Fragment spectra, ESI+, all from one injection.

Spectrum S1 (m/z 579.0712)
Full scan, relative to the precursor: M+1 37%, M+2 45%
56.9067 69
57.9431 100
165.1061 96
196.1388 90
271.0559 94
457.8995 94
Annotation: Not annotated. RT = 94 s

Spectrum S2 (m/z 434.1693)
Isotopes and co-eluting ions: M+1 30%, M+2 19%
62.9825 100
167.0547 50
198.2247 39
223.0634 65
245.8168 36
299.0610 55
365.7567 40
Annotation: Unassigned. RT = 71 s

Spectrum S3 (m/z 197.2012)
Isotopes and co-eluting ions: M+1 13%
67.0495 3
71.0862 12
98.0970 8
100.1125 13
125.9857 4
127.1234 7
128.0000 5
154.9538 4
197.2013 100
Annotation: Composition C12H25N2+; not identified further. Confidence 0.99. RT = 87 s.
Peak formulas, by exact mass: 71.0862 = C5H11+ | 98.0970 = C6H12N+ (loss of C6H13N) | 100.1125 = C6H14N+ (loss of C6H11N) | 127.1234 = C7H15N2+ (loss of C5H10) | 197.2013 = C12H25N2+ (precursor)

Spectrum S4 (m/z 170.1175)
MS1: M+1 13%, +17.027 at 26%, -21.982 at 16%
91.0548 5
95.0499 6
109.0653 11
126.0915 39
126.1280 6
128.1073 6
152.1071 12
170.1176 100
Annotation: Composition C9H16NO2+; not identified further. Confidence 0.99. RT = 106 s.
Peak formulas, by exact mass: 91.0548 = C7H7+ (loss of C2H9NO2) | 95.0499 = C6H7O+ (loss of C3H9NO) | 109.0653 = C7H9O+ (loss of C2H7NO) | 126.0915 = C7H12NO+ (loss of C2H4O) | 126.1280 = C8H16N+ (loss of CO2) | 128.1073 = C7H14NO+ (loss of C2H2O) | 152.1071 = C9H14NO+ (loss of H2O) | 170.1176 = C9H16NO2+ (precursor)

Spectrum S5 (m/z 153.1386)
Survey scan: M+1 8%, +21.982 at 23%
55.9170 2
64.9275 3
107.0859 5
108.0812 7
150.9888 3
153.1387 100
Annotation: Composition C9H17N2+; not identified further. Confidence 0.97. RT = 66 s.
Peak formulas, by exact mass: 107.0859 = C8H11+ (loss of CH6N2) | 108.0812 = C7H10N+ (loss of C2H7N) | 153.1387 = C9H17N2+ (precursor)

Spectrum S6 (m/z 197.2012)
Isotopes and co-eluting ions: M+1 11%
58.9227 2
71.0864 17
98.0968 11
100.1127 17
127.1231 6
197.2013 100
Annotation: Composition C12H25N2+; not identified further. Confidence 0.99. RT = 98 s.
Peak formulas, by exact mass: 71.0864 = C5H11+ | 98.0968 = C6H12N+ (loss of C6H13N) | 100.1127 = C6H14N+ (loss of C6H11N) | 127.1231 = C7H15N2+ (loss of C5H10) | 197.2013 = C12H25N2+ (precursor)

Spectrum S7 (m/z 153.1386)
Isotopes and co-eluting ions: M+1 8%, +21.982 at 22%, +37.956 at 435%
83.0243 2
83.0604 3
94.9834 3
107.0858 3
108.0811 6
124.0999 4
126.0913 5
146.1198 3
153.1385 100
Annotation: Composition C9H17N2+; not identified further. Confidence 0.90. RT = 88 s.
Peak formulas, by exact mass: 83.0604 = C4H7N2+ (loss of C5H10) | 107.0858 = C8H11+ (loss of CH6N2) | 108.0811 = C7H10N+ (loss of C2H7N) | 153.1385 = C9H17N2+ (precursor)

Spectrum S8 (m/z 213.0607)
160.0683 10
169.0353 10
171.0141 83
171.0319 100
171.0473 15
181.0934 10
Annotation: Not annotated. RT = 93 s

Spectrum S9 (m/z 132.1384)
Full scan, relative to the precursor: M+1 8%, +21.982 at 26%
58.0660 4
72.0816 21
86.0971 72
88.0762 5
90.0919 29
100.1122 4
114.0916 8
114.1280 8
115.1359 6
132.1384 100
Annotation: Likely formula C7H17NO ([M+H]+, ion C7H18NO+). Likely class: Organonitrogen compounds. Confidence 0.79. RT = 67 s.
Chance of each structure for C7H17NO [M+H]+: N-methyl-N-propylpropan-1-amine oxide, CCC[N+](C)([O-])CCC (in silico): 0.13 | not listed: 0.87
Peak formulas, by exact mass: 58.0660 = C3H8N+ (loss of C4H10O) | 72.0816 = C4H10N+ (loss of C3H8O) | 86.0971 = C5H12N+ (loss of C2H6O) | 88.0762 = C4H10NO+ (loss of C3H8) | 90.0919 = C4H12NO+ (loss of C3H6) | 100.1122 = C6H14N+ (loss of CH4O) | 114.1280 = C7H16N+ (loss of H2O) | 132.1384 = C7H18NO+ (precursor)

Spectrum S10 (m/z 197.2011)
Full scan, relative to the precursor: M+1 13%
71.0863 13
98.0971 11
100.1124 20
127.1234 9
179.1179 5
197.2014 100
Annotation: Composition C12H25N2+; not identified further. Confidence 0.99. RT = 123 s.
Peak formulas, by exact mass: 71.0863 = C5H11+ | 98.0971 = C6H12N+ (loss of C6H13N) | 100.1124 = C6H14N+ (loss of C6H11N) | 127.1234 = C7H15N2+ (loss of C5H10) | 197.2014 = C12H25N2+ (precursor)

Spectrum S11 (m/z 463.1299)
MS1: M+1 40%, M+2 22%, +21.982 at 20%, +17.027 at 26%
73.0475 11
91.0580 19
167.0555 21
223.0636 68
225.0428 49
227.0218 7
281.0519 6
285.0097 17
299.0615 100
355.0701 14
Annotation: Composition C23H22F3N2O3S+; not identified further. Confidence 0.92. RT = 111 s.
Peak formulas, by exact mass: 91.0580 = C4H11S+ | 281.0519 = C16H7F2N2O+

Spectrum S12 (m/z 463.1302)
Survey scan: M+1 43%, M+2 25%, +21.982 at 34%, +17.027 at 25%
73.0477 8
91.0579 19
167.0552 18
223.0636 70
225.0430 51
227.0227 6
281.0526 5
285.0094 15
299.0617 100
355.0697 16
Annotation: Best ion formula, uncertain: C23H22F3N2O3S+. Likely class: Organooxygen compounds. Confidence 0.90. RT = 103 s.
Peak formulas, by exact mass: 91.0579 = C4H11S+ | 167.0552 = C6H12FO2S+ | 285.0094 = C12H6F3NO2S+• | 355.0697 = C19H10F3N2O2+

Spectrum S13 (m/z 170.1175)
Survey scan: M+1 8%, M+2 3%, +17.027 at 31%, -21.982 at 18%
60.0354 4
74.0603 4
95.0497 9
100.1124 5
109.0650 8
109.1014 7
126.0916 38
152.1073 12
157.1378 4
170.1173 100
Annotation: Composition C9H16NO2+; not identified further. Confidence 0.99. RT = 66 s.
Peak formulas, by exact mass: 74.0603 = C3H8NO+ (loss of C6H8O) | 95.0497 = C6H7O+ (loss of C3H9NO) | 100.1124 = C6H14N+ (loss of C3H2O2) | 109.0650 = C7H9O+ (loss of C2H7NO) | 109.1014 = C8H13+ (loss of CH3NO2) | 126.0916 = C7H12NO+ (loss of C2H4O) | 152.1073 = C9H14NO+ (loss of H2O) | 170.1173 = C9H16NO2+ (precursor)

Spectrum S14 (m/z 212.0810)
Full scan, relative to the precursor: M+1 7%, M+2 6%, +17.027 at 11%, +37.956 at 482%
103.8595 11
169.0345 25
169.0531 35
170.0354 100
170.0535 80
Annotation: No confident match or formula. RT = 98 s

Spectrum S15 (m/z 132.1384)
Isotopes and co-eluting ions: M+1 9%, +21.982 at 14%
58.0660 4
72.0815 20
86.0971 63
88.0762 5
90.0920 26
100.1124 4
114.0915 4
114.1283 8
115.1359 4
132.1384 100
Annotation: Likely formula C7H17NO ([M+H]+, ion C7H18NO+). Likely class: Organonitrogen compounds. Confidence 0.79. RT = 106 s.
Chance of each structure for C7H17NO [M+H]+: N-methyl-N-propylpropan-1-amine oxide, CCC[N+](C)([O-])CCC (in silico): 0.13 | not listed: 0.87
Peak formulas, by exact mass: 58.0660 = C3H8N+ (loss of C4H10O) | 72.0815 = C4H10N+ (loss of C3H8O) | 86.0971 = C5H12N+ (loss of C2H6O) | 88.0762 = C4H10NO+ (loss of C3H8) | 90.0920 = C4H12NO+ (loss of C3H6) | 100.1124 = C6H14N+ (loss of CH4O) | 114.1283 = C7H16N+ (loss of H2O) | 132.1384 = C7H18NO+ (precursor)

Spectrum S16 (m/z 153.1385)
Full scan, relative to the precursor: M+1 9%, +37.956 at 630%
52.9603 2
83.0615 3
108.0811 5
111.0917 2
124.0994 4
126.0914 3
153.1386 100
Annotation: Composition C9H17N2+; not identified further. Confidence 0.99. RT = 107 s.
Peak formulas, by exact mass: 83.0615 = C4H7N2+ (loss of C5H10) | 108.0811 = C7H10N+ (loss of C2H7N) | 111.0917 = C6H11N2+ (loss of C3H6) | 153.1386 = C9H17N2+ (precursor)

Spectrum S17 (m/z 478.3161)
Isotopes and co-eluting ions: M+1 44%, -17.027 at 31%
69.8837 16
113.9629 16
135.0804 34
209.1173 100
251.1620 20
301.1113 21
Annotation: Not annotated. RT = 76 s

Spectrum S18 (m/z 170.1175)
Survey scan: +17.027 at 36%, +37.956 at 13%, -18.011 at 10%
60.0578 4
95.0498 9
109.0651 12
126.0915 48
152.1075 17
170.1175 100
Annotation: Composition C9H16NO2+; not identified further. Confidence 0.99. RT = 76 s.
Peak formulas, by exact mass: 95.0498 = C6H7O+ (loss of C3H9NO) | 109.0651 = C7H9O+ (loss of C2H7NO) | 126.0915 = C7H12NO+ (loss of C2H4O) | 152.1075 = C9H14NO+ (loss of H2O) | 170.1175 = C9H16NO2+ (precursor)

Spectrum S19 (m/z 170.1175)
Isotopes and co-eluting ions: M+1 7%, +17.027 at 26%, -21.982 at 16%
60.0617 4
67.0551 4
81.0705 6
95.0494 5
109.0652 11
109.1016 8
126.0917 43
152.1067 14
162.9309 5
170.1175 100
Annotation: Composition C9H16NO2+; not identified further. Confidence 0.99. RT = 87 s.
Peak formulas, by exact mass: 67.0551 = C5H7+ | 81.0705 = C6H9+ (loss of C3H7NO2) | 95.0494 = C6H7O+ (loss of C3H9NO) | 109.0652 = C7H9O+ (loss of C2H7NO) | 109.1016 = C8H13+ (loss of CH3NO2) | 126.0917 = C7H12NO+ (loss of C2H4O) | 152.1067 = C9H14NO+ (loss of H2O) | 170.1175 = C9H16NO2+ (precursor)

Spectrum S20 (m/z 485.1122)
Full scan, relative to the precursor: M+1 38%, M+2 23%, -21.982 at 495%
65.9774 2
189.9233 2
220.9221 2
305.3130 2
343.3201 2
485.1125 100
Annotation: Unassigned. RT = 119 s

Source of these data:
Organism: Homo sapiens
Instrument: Thermo Scientific Q Exactive Orbitrap
Material: cerebrospinal fluid
Treatment: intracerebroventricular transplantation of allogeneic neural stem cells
Time: run-in start (before transplantation)
Method: lipidomics positive mode
Clinical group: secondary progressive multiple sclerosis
This injection: time group: START
Data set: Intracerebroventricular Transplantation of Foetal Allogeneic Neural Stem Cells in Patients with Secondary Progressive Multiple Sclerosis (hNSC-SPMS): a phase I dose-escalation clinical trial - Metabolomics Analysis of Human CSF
